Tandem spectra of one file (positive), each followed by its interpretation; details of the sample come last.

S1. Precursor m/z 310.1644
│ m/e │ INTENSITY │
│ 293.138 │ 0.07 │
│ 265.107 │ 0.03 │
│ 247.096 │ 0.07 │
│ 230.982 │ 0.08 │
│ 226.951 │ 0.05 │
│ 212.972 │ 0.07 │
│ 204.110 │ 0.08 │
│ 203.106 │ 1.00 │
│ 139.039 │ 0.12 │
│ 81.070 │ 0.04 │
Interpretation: Likely formula C16H20O5 ([M+NH4]+, ion C16H24NO5+). Eluted at 4.1 min.
Peaks:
- 293.138 C16H21O5+ loss of NH3
- 247.096 C14H15O4+ loss of C2H9NO
- 203.106 C13H15O2+
- 139.039 C7H7O3+

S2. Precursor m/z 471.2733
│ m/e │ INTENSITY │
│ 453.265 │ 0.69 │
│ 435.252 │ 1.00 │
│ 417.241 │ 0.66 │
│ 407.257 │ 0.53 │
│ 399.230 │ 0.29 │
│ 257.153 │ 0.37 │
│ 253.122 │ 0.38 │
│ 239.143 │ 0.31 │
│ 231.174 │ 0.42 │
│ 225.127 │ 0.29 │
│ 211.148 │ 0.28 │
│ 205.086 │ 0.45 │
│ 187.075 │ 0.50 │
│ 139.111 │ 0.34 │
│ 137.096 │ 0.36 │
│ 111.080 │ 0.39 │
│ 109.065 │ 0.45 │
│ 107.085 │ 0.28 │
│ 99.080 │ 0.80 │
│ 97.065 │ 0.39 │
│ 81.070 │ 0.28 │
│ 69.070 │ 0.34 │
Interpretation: Ion formula C28H39O6+; adduct and structure open. Eluted at 4.3 min.
Peaks:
- 435.252 C28H35O4+ loss of 2 H2O
- 417.241 C28H33O3+ loss of 3 H2O
- 407.257 C27H35O3+ loss of CH2O2 + H2O
- 257.153 C17H21O2+
- 253.122 C17H17O2+
- 239.143 C17H19O+
- 231.174 C16H23O+
- 225.127 C16H17O+
- 211.148 C16H19+
- 205.086 C12H13O3+
- 187.075 C12H11O2+
- 139.111 C9H15O+
- 137.096 C9H13O+
- 111.080 C7H11O+
- 109.065 C7H9O+
- 107.085 C8H11+
- 99.080 C6H11O+
- 97.065 C6H9O+
- 81.070 C6H9+
- 69.070 C5H9+

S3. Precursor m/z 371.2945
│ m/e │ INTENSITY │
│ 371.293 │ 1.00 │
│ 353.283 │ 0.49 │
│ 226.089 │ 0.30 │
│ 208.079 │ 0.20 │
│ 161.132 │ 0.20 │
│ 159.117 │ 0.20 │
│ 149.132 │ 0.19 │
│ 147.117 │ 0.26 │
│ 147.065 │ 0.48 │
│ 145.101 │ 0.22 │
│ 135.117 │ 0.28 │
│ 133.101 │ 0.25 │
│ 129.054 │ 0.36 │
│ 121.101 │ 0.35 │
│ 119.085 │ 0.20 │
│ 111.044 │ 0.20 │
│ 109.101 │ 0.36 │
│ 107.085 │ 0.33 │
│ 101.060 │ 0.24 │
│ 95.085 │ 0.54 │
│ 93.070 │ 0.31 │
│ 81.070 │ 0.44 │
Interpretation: Ion formula C25H39O2+; adduct and structure open. Eluted at 4.3 min.
Peaks:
- 371.293 C25H39O2+ precursor
- 353.283 C25H37O+ loss of H2O
- 161.132 C12H17+
- 159.117 C12H15+
- 149.132 C11H17+
- 147.117 C11H15+
- 145.101 C11H13+
- 135.117 C10H15+
- 133.101 C10H13+
- 119.085 C9H11+
- 111.044 C6H7O2+
- 109.101 C8H13+
- 107.085 C8H11+
- 101.060 C5H9O2+
- 95.085 C7H11+
- 93.070 C7H9+
- 81.070 C6H9+

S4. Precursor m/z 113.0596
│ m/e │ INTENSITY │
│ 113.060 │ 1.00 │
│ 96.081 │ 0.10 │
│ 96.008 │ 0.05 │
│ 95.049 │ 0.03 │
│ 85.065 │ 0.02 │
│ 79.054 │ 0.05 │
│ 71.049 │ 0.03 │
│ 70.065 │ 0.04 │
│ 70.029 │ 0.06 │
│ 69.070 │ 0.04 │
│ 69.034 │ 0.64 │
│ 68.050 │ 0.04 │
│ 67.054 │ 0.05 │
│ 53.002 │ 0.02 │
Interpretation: Ion formula C6H9O2+; adduct and structure open. Eluted at 4.0 min.
Peaks:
- 113.060 C6H9O2+ precursor
- 95.049 C6H7O+ loss of H2O
- 71.049 C4H7O+ loss of C2H2O
- 69.070 C5H9+ loss of CO2
- 69.034 C4H5O+ loss of C2H4O
- 67.054 C5H7+ loss of CH2O2
Chance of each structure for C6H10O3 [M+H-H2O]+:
- (Hydroxyethyl)methacrylate, C=C(C)C(=O)OCCO 39%
- not listed 61%

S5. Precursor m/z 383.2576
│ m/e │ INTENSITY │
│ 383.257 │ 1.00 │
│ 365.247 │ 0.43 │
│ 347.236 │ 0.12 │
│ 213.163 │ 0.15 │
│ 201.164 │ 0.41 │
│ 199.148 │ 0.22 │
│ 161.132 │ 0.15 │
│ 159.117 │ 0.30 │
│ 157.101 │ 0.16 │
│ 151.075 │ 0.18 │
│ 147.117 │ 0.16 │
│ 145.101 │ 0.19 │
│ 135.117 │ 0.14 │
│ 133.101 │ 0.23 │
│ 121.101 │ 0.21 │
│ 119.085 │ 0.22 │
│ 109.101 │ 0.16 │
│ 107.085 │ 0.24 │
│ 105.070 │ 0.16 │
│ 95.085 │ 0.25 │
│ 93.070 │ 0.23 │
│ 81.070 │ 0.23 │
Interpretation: Ion formula probably C25H35O3+. Eluted at 4.2 min.
Peaks:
- 383.257 C25H35O3+ precursor
- 365.247 C25H33O2+ loss of H2O
- 347.236 C25H31O+ loss of 2 H2O
- 213.163 C16H21+
- 201.164 C15H21+
- 199.148 C15H19+
- 161.132 C12H17+
- 159.117 C12H15+
- 157.101 C12H13+
- 151.075 C9H11O2+
- 147.117 C11H15+
- 145.101 C11H13+
- 135.117 C10H15+
- 133.101 C10H13+
- 119.085 C9H11+
- 109.101 C8H13+
- 107.085 C8H11+
- 105.070 C8H9+
- 95.085 C7H11+
- 93.070 C7H9+
- 81.070 C6H9+

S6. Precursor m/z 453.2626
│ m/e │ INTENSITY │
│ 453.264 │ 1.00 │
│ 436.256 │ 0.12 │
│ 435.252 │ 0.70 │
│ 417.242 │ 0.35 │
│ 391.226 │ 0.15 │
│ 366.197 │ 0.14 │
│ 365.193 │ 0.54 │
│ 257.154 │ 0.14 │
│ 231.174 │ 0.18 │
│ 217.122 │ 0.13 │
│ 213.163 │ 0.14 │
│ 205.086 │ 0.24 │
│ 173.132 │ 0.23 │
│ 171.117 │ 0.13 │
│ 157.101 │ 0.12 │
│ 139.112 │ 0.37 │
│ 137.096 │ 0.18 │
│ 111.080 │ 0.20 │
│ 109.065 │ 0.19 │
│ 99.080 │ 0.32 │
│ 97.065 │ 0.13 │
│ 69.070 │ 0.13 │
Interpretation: Ion formula C28H37O5+; adduct and structure open. Eluted at 4.1 min.
Peaks:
- 453.264 C28H37O5+ precursor
- 435.252 C28H35O4+ loss of H2O
- 417.242 C28H33O3+ loss of 2 H2O
- 391.226 C26H31O3+ loss of C2H6O2
- 257.154 C17H21O2+
- 231.174 C16H23O+
- 217.122 C14H17O2+
- 213.163 C16H21+
- 205.086 C12H13O3+
- 173.132 C13H17+
- 171.117 C13H15+
- 157.101 C12H13+
- 139.112 C9H15O+
- 137.096 C9H13O+
- 111.080 C7H11O+
- 109.065 C7H9O+
- 99.080 C6H11O+
- 97.065 C6H9O+
- 69.070 C5H9+

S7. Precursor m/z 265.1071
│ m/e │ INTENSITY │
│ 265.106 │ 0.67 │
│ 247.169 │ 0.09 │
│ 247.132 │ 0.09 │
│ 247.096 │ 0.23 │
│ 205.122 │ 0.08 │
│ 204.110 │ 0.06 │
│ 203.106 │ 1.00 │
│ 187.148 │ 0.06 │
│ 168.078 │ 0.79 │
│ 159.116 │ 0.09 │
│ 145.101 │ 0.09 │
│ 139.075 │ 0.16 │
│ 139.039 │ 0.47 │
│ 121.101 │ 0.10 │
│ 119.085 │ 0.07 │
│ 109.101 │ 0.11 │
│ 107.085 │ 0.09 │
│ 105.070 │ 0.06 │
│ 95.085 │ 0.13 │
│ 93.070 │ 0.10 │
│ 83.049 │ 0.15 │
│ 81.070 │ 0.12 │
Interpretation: Ion formula C14H17O5+; adduct and structure open. Eluted at 4.0 min.
Peaks:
- 265.106 C14H17O5+ precursor
- 247.096 C14H15O4+ loss of H2O
- 203.106 C13H15O2+ loss of CH2O3
- 168.078 C9H12O3+•
- 159.116 C12H15+
- 145.101 C11H13+
- 139.075 C8H11O2+
- 139.039 C7H7O3+
- 119.085 C9H11+
- 109.101 C8H13+
- 107.085 C8H11+
- 105.070 C8H9+
- 95.085 C7H11+
- 93.070 C7H9+
- 83.049 C5H7O+
- 81.070 C6H9+

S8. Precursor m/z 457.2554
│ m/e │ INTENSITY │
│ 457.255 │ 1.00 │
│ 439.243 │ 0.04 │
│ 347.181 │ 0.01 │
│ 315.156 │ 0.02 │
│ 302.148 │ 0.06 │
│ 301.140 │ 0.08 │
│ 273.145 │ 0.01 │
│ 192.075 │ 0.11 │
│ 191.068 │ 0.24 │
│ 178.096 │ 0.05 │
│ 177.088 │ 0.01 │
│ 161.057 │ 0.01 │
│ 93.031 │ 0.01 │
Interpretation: Likely formula C25H38O6 ([M+Na]+, ion C25H38NaO6+). Eluted at 4.3 min.
Peaks:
- 457.255 C25H38NaO6+ precursor
- 439.243 C25H36NaO5+ loss of H2O
- 347.181 C18H28NaO5+
- 315.156 C17H24NaO4+
- 302.148 C16H23NaO4+•
- 301.140 C16H22NaO4+
- 191.068 C9H12NaO3+
- 177.088 C9H14NaO2+

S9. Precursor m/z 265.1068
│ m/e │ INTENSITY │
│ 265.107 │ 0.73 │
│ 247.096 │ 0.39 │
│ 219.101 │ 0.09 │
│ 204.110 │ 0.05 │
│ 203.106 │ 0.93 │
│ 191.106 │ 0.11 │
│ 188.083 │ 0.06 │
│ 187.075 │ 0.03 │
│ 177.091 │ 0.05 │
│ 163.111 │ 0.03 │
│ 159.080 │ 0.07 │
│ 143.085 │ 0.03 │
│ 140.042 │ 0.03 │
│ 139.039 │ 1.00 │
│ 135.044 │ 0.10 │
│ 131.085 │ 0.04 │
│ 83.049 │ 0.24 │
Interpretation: Ion formula C14H17O5+; adduct and structure open. Eluted at 4.4 min.
Peaks:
- 265.107 C14H17O5+ precursor
- 247.096 C14H15O4+ loss of H2O
- 219.101 C13H15O3+ loss of CH2O2
- 203.106 C13H15O2+ loss of CH2O3
- 191.106 C12H15O2+ loss of C2H2O3
- 177.091 C11H13O2+ loss of C3H4O3
- 159.080 C11H11O+
- 139.039 C7H7O3+
- 135.044 C8H7O2+
- 131.085 C10H11+
- 83.049 C5H7O+

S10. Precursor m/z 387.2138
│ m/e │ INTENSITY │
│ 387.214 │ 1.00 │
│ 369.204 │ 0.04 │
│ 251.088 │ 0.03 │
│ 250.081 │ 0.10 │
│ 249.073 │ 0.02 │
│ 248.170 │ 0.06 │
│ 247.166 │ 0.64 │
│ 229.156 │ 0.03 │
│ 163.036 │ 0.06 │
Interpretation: Likely formula C21H32O5 ([M+Na]+, ion C21H32NaO5+). Eluted at 4.1 min.
Peaks:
- 387.214 C21H32NaO5+ precursor
- 369.204 C21H30NaO4+ loss of H2O
- 251.088 C11H16NaO5+
- 250.081 C11H15NaO5+•
- 247.166 C14H24NaO2+
- 163.036 C7H8NaO3+
Chance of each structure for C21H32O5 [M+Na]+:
- Talarolutin B, CC1CC(=O)C2=C(O1)OC1(C)CCC3C(C)(C)C(O)CC(O)C3(C)C1C2 21%
- Tricycloalternarene 6a, CC(CCC(O)C(C)(C)O)C1=CCC2(C)OC3=C(CC12)C(=O)CCC3O 11%
- Tricycloalternarene E, CC(CO)CCCC(C)C1=CCC2(C)OC3=C(CC12O)C(=O)C(O)CC3 11%
- Tricycloalternarene 6b, CC(CCC(O)C(C)(C)O)C1=CCC2(C)OC3=C(CC12)C(=O)C(O)CC3 8%
- not listed 49%

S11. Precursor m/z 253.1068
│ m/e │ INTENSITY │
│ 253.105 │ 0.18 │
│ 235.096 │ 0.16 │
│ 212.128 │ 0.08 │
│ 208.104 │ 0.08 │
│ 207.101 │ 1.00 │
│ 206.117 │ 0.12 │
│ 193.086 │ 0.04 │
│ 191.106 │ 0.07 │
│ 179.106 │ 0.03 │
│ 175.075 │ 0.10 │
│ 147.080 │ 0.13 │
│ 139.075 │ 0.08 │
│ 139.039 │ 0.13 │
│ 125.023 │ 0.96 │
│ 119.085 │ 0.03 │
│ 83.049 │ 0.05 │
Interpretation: Likely formula C13H16O5 ([M+H]+, ion C13H17O5+). Eluted at 3.9 min.
Peaks:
- 253.105 C13H17O5+ precursor
- 235.096 C13H15O4+ loss of H2O
- 207.101 C12H15O3+ loss of CH2O2
- 193.086 C11H13O3+ loss of C2H4O2
- 191.106 C12H15O2+ loss of CH2O3
- 175.075 C11H11O2+ loss of C2H6O3
- 147.080 C10H11O+
- 139.075 C8H11O2+
- 139.039 C7H7O3+
- 125.023 C6H5O3+
- 83.049 C5H7O+

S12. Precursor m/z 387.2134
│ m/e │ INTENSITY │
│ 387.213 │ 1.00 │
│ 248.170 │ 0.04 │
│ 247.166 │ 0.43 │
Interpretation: Likely formula C21H32O5 ([M+Na]+, ion C21H32NaO5+). Eluted at 3.9 min.
Peaks:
- 387.213 C21H32NaO5+ precursor
- 247.166 C14H24NaO2+
Chance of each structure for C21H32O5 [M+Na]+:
- Talarolutin B, CC1CC(=O)C2=C(O1)OC1(C)CCC3C(C)(C)C(O)CC(O)C3(C)C1C2 22%
- Tricycloalternarene 6a, CC(CCC(O)C(C)(C)O)C1=CCC2(C)OC3=C(CC12)C(=O)CCC3O 11%
- Tricycloalternarene E, CC(CO)CCCC(C)C1=CCC2(C)OC3=C(CC12O)C(=O)C(O)CC3 11%
- Tricycloalternarene 6b, CC(CCC(O)C(C)(C)O)C1=CCC2(C)OC3=C(CC12)C(=O)C(O)CC3 8%
- not listed 48%

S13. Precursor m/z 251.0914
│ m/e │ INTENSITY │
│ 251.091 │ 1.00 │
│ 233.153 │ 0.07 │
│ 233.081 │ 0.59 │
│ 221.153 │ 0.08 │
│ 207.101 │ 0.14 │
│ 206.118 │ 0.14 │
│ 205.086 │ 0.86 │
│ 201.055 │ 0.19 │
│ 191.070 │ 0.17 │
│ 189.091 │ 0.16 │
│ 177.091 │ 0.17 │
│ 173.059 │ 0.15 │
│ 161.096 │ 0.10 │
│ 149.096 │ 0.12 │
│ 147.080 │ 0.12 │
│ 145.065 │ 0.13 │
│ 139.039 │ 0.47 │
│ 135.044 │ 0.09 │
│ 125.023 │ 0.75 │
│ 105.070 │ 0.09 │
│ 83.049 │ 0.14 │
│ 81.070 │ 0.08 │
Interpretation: Likely formula C13H14O5 ([M+H]+, ion C13H15O5+). Eluted at 4.0 min.
Peaks:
- 251.091 C13H15O5+ precursor
- 233.081 C13H13O4+ loss of H2O
- 207.101 C12H15O3+ loss of CO2
- 205.086 C12H13O3+ loss of CH2O2
- 201.055 C12H9O3+ loss of CH6O2
- 191.070 C11H11O3+ loss of C2H4O2
- 189.091 C12H13O2+ loss of CH2O3
- 177.091 C11H13O2+ loss of C2H2O3
- 173.059 C11H9O2+ loss of C2H6O3
- 161.096 C11H13O+ loss of C2H2O4
- 149.096 C10H13O+
- 147.080 C10H11O+
- 145.065 C10H9O+
- 139.039 C7H7O3+
- 135.044 C8H7O2+
- 125.023 C6H5O3+
- 105.070 C8H9+
- 83.049 C5H7O+
- 81.070 C6H9+

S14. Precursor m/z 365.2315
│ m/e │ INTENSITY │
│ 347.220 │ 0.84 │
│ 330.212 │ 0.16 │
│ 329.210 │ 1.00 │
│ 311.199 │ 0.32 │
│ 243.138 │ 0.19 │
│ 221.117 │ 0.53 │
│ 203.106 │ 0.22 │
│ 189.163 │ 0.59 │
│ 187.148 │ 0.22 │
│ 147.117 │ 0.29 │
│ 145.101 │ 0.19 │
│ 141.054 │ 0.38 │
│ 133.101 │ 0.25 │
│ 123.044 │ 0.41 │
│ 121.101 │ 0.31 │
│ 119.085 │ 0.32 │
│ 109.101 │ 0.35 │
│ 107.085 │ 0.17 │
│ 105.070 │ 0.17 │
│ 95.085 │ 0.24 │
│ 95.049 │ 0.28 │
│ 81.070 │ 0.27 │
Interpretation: Ion formula C21H33O5+; adduct and structure open. Eluted at 4.0 min.
Peaks:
- 347.220 C21H31O4+ loss of H2O
- 329.210 C21H29O3+ loss of 2 H2O
- 311.199 C21H27O2+ loss of 3 H2O
- 221.117 C13H17O3+
- 203.106 C13H15O2+
- 189.163 C14H21+
- 187.148 C14H19+
- 147.117 C11H15+
- 145.101 C11H13+
- 141.054 C7H9O3+
- 133.101 C10H13+
- 123.044 C7H7O2+
- 119.085 C9H11+
- 109.101 C8H13+
- 107.085 C8H11+
- 105.070 C8H9+
- 95.085 C7H11+
- 95.049 C6H7O+
- 81.070 C6H9+

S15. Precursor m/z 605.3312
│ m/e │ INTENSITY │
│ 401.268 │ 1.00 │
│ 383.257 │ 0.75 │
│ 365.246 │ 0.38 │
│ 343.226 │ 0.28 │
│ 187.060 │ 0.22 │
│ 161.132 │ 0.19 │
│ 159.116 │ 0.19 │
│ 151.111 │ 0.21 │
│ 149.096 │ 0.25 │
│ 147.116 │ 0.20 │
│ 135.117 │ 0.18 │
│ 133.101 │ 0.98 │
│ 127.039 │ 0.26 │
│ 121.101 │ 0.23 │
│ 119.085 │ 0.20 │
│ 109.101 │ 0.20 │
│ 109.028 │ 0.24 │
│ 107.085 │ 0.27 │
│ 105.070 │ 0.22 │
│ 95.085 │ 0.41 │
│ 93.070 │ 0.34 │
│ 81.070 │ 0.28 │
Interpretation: Likely formula C33H48O10 ([M+H]+, ion C33H49O10+). Eluted at 4.1 min.
Peaks:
- 401.268 C25H37O4+
- 383.257 C25H35O3+
- 365.246 C25H33O2+
- 343.226 C22H31O3+
- 187.060 C8H11O5+
- 161.132 C12H17+
- 159.116 C12H15+
- 151.111 C10H15O+
- 149.096 C10H13O+
- 147.116 C11H15+
- 135.117 C10H15+
- 133.101 C10H13+
- 127.039 C6H7O3+
- 119.085 C9H11+
- 109.101 C8H13+
- 109.028 C6H5O2+
- 107.085 C8H11+
- 105.070 C8H9+
- 95.085 C7H11+
- 93.070 C7H9+
- 81.070 C6H9+

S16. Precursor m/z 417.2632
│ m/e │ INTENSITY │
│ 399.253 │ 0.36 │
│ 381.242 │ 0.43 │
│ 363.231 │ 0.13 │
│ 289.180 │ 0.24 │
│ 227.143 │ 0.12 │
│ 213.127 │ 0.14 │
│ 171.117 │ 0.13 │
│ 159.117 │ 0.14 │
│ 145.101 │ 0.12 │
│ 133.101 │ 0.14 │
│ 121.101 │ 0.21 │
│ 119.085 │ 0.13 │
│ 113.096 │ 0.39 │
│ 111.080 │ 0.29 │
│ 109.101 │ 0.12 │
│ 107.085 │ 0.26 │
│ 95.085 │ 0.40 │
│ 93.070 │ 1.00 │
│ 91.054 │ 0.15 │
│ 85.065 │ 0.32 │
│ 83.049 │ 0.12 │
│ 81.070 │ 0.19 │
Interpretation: Ion formula C25H37O5+; adduct and structure open. Eluted at 4.3 min.
Peaks:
- 399.253 C25H35O4+ loss of H2O
- 381.242 C25H33O3+ loss of 2 H2O
- 363.231 C25H31O2+ loss of 3 H2O
- 289.180 C18H25O3+
- 227.143 C16H19O+
- 213.127 C15H17O+
- 171.117 C13H15+
- 159.117 C12H15+
- 145.101 C11H13+
- 133.101 C10H13+
- 119.085 C9H11+
- 113.096 C7H13O+
- 111.080 C7H11O+
- 109.101 C8H13+
- 107.085 C8H11+
- 95.085 C7H11+
- 93.070 C7H9+
- 91.054 C7H7+
- 85.065 C5H9O+
- 83.049 C5H7O+
- 81.070 C6H9+

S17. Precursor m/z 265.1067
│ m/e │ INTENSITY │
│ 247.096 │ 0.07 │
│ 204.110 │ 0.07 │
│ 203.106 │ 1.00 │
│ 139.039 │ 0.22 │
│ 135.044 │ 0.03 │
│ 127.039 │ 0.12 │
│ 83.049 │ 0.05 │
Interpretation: Ion formula C14H17O5+; adduct and structure open. Eluted at 4.2 min.
Peaks:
- 247.096 C14H15O4+ loss of H2O
- 203.106 C13H15O2+ loss of CH2O3
- 139.039 C7H7O3+
- 127.039 C6H7O3+
- 83.049 C5H7O+

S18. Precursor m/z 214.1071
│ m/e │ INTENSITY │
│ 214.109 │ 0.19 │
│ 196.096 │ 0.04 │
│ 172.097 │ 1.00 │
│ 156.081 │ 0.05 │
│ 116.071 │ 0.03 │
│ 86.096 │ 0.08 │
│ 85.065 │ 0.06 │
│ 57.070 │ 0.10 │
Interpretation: Ion formula C10H16NO4+; adduct and structure open. Eluted at 3.9 min.
Peaks:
- 214.109 C10H16NO4+ precursor
- 172.097 C8H14NO3+ loss of C2H2O
- 86.096 C5H12N+
- 85.065 C5H9O+
- 57.070 C4H9+

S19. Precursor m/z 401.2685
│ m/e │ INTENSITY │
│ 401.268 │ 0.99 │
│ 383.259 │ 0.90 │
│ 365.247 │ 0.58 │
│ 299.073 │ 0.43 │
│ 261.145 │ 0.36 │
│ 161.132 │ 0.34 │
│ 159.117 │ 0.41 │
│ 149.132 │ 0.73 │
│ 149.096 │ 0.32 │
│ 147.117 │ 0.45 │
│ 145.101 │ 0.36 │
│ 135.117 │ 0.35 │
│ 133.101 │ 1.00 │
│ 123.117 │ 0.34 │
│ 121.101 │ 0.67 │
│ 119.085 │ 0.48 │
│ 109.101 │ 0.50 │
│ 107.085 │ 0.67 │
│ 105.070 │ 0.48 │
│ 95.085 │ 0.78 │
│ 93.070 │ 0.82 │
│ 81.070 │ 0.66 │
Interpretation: Level 3: related to the [M+H-H2O]+ ion of terpestacin, CC1=CCC2(C)C(=O)C(O)=C(C(C)CO)C2CC=C(C)C(O)CCC(C)=CCC1, with +O (+15.9949 Da). Ion formula C25H37O4+. The formula is firmer than the structure. Eluted at 4.0 min.
Peaks:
- 401.268 C25H37O4+ precursor
- 383.259 C25H35O3+ loss of H2O
- 365.247 C25H33O2+ loss of 2 H2O
- 161.132 C12H17+
- 159.117 C12H15+
- 149.132 C11H17+
- 149.096 C10H13O+
- 147.117 C11H15+
- 145.101 C11H13+
- 135.117 C10H15+
- 133.101 C10H13+
- 123.117 C9H15+
- 119.085 C9H11+
- 109.101 C8H13+
- 107.085 C8H11+
- 105.070 C8H9+
- 95.085 C7H11+
- 93.070 C7H9+
- 81.070 C6H9+

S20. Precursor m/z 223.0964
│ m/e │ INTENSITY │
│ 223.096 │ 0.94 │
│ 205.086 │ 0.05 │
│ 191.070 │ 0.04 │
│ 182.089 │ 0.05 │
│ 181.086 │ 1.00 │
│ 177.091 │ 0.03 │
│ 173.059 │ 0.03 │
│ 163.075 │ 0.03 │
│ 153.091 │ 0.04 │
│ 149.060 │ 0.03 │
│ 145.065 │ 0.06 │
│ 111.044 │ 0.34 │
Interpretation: Ion formula C12H15O4+; adduct and structure open. Eluted at 4.0 min.
Peaks:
- 223.096 C12H15O4+ precursor
- 205.086 C12H13O3+ loss of H2O
- 181.086 C10H13O3+ loss of C2H2O
- 153.091 C9H13O2+ loss of C3H2O2
- 145.065 C10H9O+ loss of C2H6O3
- 111.044 C6H7O2+

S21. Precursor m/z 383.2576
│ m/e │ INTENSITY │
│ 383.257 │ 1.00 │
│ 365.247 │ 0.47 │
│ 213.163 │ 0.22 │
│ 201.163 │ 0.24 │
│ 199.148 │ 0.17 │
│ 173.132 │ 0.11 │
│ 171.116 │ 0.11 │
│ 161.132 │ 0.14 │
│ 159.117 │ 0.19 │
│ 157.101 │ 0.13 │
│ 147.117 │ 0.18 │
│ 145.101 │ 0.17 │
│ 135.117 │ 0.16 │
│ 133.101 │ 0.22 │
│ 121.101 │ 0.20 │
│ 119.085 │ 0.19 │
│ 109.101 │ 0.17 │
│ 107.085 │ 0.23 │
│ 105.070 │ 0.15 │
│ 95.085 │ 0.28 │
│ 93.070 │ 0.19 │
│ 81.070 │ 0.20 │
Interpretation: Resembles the [M+H-H2O]+ spectrum of terpestacin (CC1=CCC2(C)C(=O)C(O)=C(C(C)CO)C2CC=C(C)C(O)CCC(C)=CCC1, m/z 385.2737); the precursor differs by -H2. That gives C25H35O3+. The scaffold is a hypothesis. Eluted at 4.4 min.
Peaks:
- 383.257 C25H35O3+ precursor
- 365.247 C25H33O2+ loss of H2O
- 213.163 C16H21+
- 201.163 C15H21+
- 199.148 C15H19+
- 173.132 C13H17+
- 171.116 C13H15+
- 161.132 C12H17+
- 159.117 C12H15+
- 157.101 C12H13+
- 147.117 C11H15+
- 145.101 C11H13+
- 135.117 C10H15+
- 133.101 C10H13+
- 119.085 C9H11+
- 109.101 C8H13+
- 107.085 C8H11+
- 105.070 C8H9+
- 95.085 C7H11+
- 93.070 C7H9+
- 81.070 C6H9+

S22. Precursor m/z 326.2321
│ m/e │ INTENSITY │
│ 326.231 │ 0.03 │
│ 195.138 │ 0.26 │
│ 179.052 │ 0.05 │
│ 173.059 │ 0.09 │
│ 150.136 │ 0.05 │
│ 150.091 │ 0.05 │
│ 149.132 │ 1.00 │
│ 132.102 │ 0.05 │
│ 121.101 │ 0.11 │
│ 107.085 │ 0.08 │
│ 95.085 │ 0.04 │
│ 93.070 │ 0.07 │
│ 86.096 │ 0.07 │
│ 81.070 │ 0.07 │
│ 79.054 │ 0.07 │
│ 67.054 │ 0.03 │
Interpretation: Ion formula C18H32NO4+; adduct and structure open. Eluted at 4.4 min.
Peaks:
- 326.231 C18H32NO4+ precursor
- 195.138 C12H19O2+
- 173.059 C11H9O2+
- 150.091 C9H12NO+
- 149.132 C11H17+
- 132.102 C6H14NO2+
- 107.085 C8H11+
- 93.070 C7H9+
- 86.096 C5H12N+
- 81.070 C6H9+
- 79.054 C6H7+

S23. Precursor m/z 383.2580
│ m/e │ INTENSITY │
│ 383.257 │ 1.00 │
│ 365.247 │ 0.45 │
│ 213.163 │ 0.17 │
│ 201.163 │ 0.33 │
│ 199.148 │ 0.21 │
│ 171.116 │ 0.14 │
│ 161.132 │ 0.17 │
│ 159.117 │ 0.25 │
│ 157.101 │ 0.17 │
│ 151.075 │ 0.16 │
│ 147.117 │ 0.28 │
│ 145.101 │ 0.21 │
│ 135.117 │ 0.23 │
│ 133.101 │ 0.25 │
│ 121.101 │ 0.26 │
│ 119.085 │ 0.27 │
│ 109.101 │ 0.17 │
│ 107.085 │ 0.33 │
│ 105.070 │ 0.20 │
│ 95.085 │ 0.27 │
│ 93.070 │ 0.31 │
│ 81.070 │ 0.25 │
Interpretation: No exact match. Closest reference: 9-acetyl-17-hydroxy-10,14-dimethyl-20-oxahexacyclo[11.9.0.0<2,10>.0<4,9>.0<14, 19>.0<19,21>]docosane, CC(=O)C12CCCCC1CC1C3CC4OC45CC(O)CCC5(C)C3CCC12C ([M+H-H2O]+ 369.2788), shifted by +13.9793 (+O -H2). Ion formula C25H35O3+. Treat the relationship as a lead only. Eluted at 4.0 min.
Peaks:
- 383.257 C25H35O3+ precursor
- 365.247 C25H33O2+ loss of H2O
- 213.163 C16H21+
- 201.163 C15H21+
- 199.148 C15H19+
- 171.116 C13H15+
- 161.132 C12H17+
- 159.117 C12H15+
- 157.101 C12H13+
- 147.117 C11H15+
- 145.101 C11H13+
- 135.117 C10H15+
- 133.101 C10H13+
- 119.085 C9H11+
- 109.101 C8H13+
- 107.085 C8H11+
- 105.070 C8H9+
- 95.085 C7H11+
- 93.070 C7H9+
- 81.070 C6H9+

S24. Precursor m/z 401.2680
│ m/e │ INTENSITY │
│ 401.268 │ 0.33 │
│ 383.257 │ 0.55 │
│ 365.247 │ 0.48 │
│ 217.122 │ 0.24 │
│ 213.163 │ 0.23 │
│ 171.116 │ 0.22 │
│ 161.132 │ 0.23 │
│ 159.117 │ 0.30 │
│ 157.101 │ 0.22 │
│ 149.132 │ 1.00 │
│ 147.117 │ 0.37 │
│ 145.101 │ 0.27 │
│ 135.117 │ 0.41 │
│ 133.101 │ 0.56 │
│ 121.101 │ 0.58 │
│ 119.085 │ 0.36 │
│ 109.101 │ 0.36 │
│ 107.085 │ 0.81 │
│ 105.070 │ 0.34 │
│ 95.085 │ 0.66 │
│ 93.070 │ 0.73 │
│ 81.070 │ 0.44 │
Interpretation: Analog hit: Bufalin | CC12CCC(O)CC1CCC1C2CCC2(C)C(c3ccc(=O)oc3)CCC12O | [M+H]+ | delta +14.0157 | +CH2. Ion C25H37O4+, neutral C25H36O4. Probably one more CH2 (methylated form or homolog); the site is not known. Treat the relationship as a lead only. Eluted at 4.3 min.
Peaks:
- 401.268 C25H37O4+ precursor
- 383.257 C25H35O3+ loss of H2O
- 365.247 C25H33O2+ loss of 2 H2O
- 213.163 C16H21+
- 171.116 C13H15+
- 161.132 C12H17+
- 159.117 C12H15+
- 157.101 C12H13+
- 149.132 C11H17+
- 147.117 C11H15+
- 145.101 C11H13+
- 135.117 C10H15+
- 133.101 C10H13+
- 119.085 C9H11+
- 109.101 C8H13+
- 107.085 C8H11+
- 105.070 C8H9+
- 95.085 C7H11+
- 93.070 C7H9+
- 81.070 C6H9+

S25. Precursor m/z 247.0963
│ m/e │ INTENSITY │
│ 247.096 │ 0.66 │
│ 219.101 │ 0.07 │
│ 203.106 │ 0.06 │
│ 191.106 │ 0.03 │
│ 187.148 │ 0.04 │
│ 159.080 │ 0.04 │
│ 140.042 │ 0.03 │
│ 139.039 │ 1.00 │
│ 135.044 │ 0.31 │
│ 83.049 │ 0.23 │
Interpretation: Ion formula C14H15O4+; adduct and structure open. Eluted at 4.3 min.
Peaks:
- 247.096 C14H15O4+ precursor
- 219.101 C13H15O3+ loss of CO
- 203.106 C13H15O2+ loss of CO2
- 159.080 C11H11O+ loss of C3H4O3
- 139.039 C7H7O3+
- 135.044 C8H7O2+
- 83.049 C5H7O+

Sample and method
Organism: Alternaria
Instrument: Q Exactive
Sample: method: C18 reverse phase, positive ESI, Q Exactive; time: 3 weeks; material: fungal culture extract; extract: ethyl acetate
Study: Chemical and Genetic Fungal Diversity
